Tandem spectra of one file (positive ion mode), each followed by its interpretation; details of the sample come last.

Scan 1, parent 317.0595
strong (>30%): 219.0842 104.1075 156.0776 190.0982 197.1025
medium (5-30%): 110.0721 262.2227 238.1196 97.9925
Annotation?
Not annotated. Eluted at 0.6 min. Collision energy 32.

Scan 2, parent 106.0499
strong (>30%): 60.0447 [C2H6NO+ (loss of CH2O2)]
medium (5-30%): 88.0393 [C3H6NO2+ (loss of H2O)] 60.0812 106.0501 [C3H8NO3+ precursor]
weak (<5%): 70.0289
What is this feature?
Composition C3H8NO3+; not identified further. May be an in-source fragment. Eluted at 0.6 min. Collision energy 32.

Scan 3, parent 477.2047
strong (>30%): 239.1060
weak (<5%): 131.1181 [C6H15N2O+]
What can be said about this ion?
Composition C16H37N4O8S2+; not identified further. Likely class: Diazinanes. Eluted at 0.6 min. Collision energy 32.

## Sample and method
Species: Homo sapiens
MS platform: Thermo Q Exactive HF-X Orbitrap
Preparation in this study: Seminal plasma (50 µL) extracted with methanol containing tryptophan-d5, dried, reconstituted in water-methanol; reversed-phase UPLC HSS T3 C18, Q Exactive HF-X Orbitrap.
Material: seminal plasma
Birth outcome: Not-live birth
Clinical group: normal semen quality
This injection: seminal quality: NSQ
Study: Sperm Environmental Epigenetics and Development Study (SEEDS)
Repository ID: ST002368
